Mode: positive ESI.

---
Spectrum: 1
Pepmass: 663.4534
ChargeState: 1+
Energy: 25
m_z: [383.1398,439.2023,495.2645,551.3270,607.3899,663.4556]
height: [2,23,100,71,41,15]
annotation: ["C22H24O4P+","C26H32O4P+",null,"C34H48O4P+","C38H56O4P+ (loss of C4H8)","precursor"]
Interpretation: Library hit: Tris(2,4-di-tert-butylphenyl)phosphate; C42H63O4P; [M+H]+; CC(C)(C)c1ccc(OP(=O)(Oc2ccc(C(C)(C)C)cc2C(C)(C)C)Oc2ccc(C(C)(C)C)cc2C(C)(C)C)c(C(C)(C)C)c1. Class: Organic acids and derivatives > Organic phosphoric acids and derivatives. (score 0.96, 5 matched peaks). Elutes at 394 s.

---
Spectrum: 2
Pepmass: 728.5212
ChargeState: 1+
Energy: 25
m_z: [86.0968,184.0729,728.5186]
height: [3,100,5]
annotation: [null,"C5H15NO4P+","precursor"]
Interpretation: Lipid PC 32:3 (C40H74NO8P, [M+H]+); chains and positions are not fixed. Estimated probability 0.97. Elutes at 398 s.

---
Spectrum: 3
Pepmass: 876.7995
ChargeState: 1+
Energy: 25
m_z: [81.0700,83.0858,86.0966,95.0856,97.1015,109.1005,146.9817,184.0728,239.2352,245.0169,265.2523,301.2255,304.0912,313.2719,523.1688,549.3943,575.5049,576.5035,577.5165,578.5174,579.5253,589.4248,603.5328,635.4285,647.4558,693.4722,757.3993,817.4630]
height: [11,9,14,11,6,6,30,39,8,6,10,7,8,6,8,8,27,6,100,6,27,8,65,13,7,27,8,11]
annotation: ["C6H9+","C6H11+","C5H12N+","C7H11+","C7H13+","C8H13+",null,"C9H12O4+•",null,null,"C18H33O+",null,null,null,null,null,"C37H67O4+",null,null,null,null,null,null,null,null,null,null,null]
Interpretation: Level 4: C55H106NO6+. Elutes at 390 s.

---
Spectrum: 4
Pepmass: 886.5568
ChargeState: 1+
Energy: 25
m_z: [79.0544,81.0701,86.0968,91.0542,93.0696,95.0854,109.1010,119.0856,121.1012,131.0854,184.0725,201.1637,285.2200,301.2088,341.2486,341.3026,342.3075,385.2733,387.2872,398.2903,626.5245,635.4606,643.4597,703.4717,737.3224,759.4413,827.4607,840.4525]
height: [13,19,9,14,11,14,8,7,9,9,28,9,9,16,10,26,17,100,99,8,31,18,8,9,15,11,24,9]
annotation: ["C6H7+","C6H9+","C5H12N+","C7H7+","C7H9+","C7H11+","C8H13+","C9H11+","C9H13+","C10H11+","C9H12O4+•","C15H21+",null,null,"C23H33O2+",null,null,null,null,"C22H40NO5+",null,"C41H64O3P+","C39H63O7+",null,null,null,null,null]
Interpretation: Composition C50H81NO10P+; not identified further. Class: Glycerophospholipids. Estimated probability 0.96. Elutes at 389 s.

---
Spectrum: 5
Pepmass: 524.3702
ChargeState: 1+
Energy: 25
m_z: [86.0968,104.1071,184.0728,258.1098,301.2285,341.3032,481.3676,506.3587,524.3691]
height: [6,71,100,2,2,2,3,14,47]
annotation: ["C5H12N+","C5H14NO+","C5H15NO4P+",null,null,null,null,null,"precursor"]
Interpretation: Fragments are those of a lysophosphatidylcholine. Mass fits LPC 18:0, C26H54NO7P, as [M+H]+. Elutes at 394 s.

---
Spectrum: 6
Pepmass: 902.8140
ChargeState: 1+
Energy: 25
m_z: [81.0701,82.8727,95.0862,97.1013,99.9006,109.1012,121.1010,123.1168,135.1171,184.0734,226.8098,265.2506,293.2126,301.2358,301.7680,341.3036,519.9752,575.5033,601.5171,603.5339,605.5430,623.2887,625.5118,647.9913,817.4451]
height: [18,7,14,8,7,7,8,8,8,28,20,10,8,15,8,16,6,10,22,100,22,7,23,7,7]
annotation: ["C6H9+",null,"C7H11+","C7H13+",null,"C8H13+","C9H13+","C9H15+","C10H15+",null,null,null,"C18H29O3+",null,null,null,null,"C37H67O4+",null,"C39H71O4+",null,null,null,null,null]
Interpretation: Lipid: TG 54:3 (C57H104O6, [M+NH4]+). Elutes at 395 s.

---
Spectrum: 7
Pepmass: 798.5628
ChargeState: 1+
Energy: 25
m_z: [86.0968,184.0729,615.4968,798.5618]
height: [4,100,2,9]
annotation: ["C5H12N+","C5H15NO4P+",null,"precursor"]
Interpretation: Lipid PC 36:4;O (C44H80NO9P, [M+H]+); chains and positions are not fixed. Estimated probability 0.98. Elutes at 400 s.

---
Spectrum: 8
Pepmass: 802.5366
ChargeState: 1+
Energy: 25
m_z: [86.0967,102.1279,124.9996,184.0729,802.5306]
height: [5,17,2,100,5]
annotation: ["C5H12N+","C6H16N+",null,"C5H15NO4P+","precursor"]
Interpretation: PC 38:8, C46H76NO8P, [M+H]+; phosphatidylcholine by its class-specific fragments. Elutes at 400 s.

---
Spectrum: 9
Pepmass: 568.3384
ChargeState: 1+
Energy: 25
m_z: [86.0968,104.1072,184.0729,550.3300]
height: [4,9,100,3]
annotation: ["C5H12N+","C5H14NO+","C5H15NO4P+",null]
Interpretation: LPC 22:6, C30H50NO7P, [M+H]+; lysophosphatidylcholine by its class-specific fragments. Double-bond position and branching are not determined. Elutes at 395 s.

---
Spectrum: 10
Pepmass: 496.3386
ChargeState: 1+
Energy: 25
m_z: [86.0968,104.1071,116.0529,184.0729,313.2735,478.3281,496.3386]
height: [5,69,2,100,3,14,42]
annotation: ["C5H12N+","C5H14NO+",null,"C5H15NO4P+",null,"C24H49NO6P+ (loss of H2O)","precursor"]
Interpretation: [M+H]+ of LPC 16:0, C24H50NO7P (rule-based lipid annotation). Elutes at 390 s.

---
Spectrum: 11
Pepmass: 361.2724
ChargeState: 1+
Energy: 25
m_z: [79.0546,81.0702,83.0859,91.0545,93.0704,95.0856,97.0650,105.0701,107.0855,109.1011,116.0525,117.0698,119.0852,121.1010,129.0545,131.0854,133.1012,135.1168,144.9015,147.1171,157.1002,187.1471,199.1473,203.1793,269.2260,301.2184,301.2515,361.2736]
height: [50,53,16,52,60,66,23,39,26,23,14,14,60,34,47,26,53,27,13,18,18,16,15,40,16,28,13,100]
annotation: ["C6H7+","C6H9+","C6H11+","C7H7+","C7H9+","C7H11+","C6H9O+","C8H9+","C8H11+","C8H13+",null,"C9H9+","C9H11+","C9H13+","C6H9O3+","C10H11+","C10H13+","C10H15+",null,"C11H15+",null,null,null,"C15H23+","C20H29+ (loss of C3H8O3)",null,null,"precursor"]
Interpretation: Composition C23H37O3+; not identified further. Possibly formed in the source. Estimated probability 1.00. Elutes at 393 s.

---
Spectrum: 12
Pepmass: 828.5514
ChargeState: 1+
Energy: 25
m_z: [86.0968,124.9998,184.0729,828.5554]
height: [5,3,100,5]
annotation: ["C5H12N+",null,"C5H15NO4P+","precursor"]
Interpretation: [M+H]+ of PC 40:9, C48H78NO8P (rule-based lipid annotation). Elutes at 398 s.

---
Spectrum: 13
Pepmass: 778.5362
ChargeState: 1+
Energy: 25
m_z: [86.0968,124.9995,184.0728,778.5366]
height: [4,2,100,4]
annotation: ["C5H12N+",null,"C5H15NO4P+","precursor"]
Interpretation: Ion C44H77NO8P+, likely [M+H]+ of C44H76NO8P; structure open. Class: Glycerophospholipids. Estimated probability 0.97. Elutes at 396 s.

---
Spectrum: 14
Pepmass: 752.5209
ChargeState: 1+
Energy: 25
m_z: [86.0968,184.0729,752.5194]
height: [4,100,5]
annotation: ["C5H12N+","C5H15NO4P+","precursor"]
Interpretation: Lipid PC 34:5 (C42H74NO8P, [M+H]+); chains and positions are not fixed. Estimated probability 0.99. Elutes at 398 s.

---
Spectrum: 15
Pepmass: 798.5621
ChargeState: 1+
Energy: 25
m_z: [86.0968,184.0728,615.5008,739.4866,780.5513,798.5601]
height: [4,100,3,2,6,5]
annotation: ["C5H12N+","C5H15NO4P+",null,null,null,"precursor"]
Interpretation: Lipid PC 36:4;O (C44H80NO9P, [M+H]+); chains and positions are not fixed. Estimated probability 0.97. Elutes at 390 s.

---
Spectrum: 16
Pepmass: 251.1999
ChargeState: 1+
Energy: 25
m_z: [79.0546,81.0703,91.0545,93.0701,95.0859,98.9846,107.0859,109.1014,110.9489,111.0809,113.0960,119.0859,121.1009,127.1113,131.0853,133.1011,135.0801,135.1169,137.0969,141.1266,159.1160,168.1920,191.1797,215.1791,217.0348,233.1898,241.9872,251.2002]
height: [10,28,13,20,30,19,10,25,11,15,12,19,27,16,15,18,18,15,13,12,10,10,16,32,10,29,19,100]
annotation: ["C6H7+","C6H9+","C7H7+","C7H9+","C7H11+",null,"C8H11+","C8H13+",null,"C7H11O+","C7H13O+","C9H11+","C9H13+","C8H15O+","C10H11+","C10H13+","C9H11O+","C10H15+","C9H13O+",null,null,null,"C14H23+ (loss of C2H4O2)","C16H23+ (loss of 2 H2O)",null,"C16H25O+ (loss of H2O)",null,"precursor"]
Interpretation: Composition C16H27O2+; not identified further. Estimated probability 1.00. Elutes at 393 s.

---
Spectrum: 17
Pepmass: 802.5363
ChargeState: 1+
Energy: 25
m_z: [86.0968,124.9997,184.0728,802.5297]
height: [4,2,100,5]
annotation: ["C5H12N+",null,"C5H15NO4P+",null]
Interpretation: PC 38:8, C46H76NO8P, [M+H]+; phosphatidylcholine by its class-specific fragments. Elutes at 393 s.

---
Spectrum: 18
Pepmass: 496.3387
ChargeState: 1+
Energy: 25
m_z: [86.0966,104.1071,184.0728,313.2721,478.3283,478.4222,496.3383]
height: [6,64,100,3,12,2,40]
annotation: ["C5H12N+","C5H14NO+","C5H15NO4P+",null,"C24H49NO6P+ (loss of H2O)",null,"precursor"]
Interpretation: Lipid: LPC 16:0 (C24H50NO7P, [M+H]+). The spectrum gives chain length, not branching or attachment site. Elutes at 397 s.

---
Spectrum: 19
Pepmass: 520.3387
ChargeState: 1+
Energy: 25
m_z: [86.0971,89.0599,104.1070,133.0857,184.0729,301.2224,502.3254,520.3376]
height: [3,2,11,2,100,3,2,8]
annotation: [null,null,"C5H14NO+",null,"C5H15NO4P+",null,null,"precursor"]
Interpretation: Level 3: LPC 18:2 | C26H50NO7P | [M+H]+. Elutes at 395 s.

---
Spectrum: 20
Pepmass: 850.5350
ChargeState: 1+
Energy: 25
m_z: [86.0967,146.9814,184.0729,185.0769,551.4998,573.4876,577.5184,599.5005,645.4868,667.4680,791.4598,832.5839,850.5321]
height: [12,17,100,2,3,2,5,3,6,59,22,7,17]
annotation: ["C5H12N+","C2H5NaO4P+",null,null,null,null,null,null,null,null,null,null,"precursor"]
Interpretation: Composition C48H78NNaO8P+; not identified further. Class: Glycerophospholipids. Estimated probability 0.97. Elutes at 400 s.

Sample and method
Instrument: Thermo Q Exactive Plus Orbitrap
Study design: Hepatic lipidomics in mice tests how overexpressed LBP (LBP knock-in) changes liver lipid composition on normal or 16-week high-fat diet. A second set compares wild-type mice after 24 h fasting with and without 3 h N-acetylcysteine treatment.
Run type: pooled QC
Method: positive mode, reversed phase C18
Sample: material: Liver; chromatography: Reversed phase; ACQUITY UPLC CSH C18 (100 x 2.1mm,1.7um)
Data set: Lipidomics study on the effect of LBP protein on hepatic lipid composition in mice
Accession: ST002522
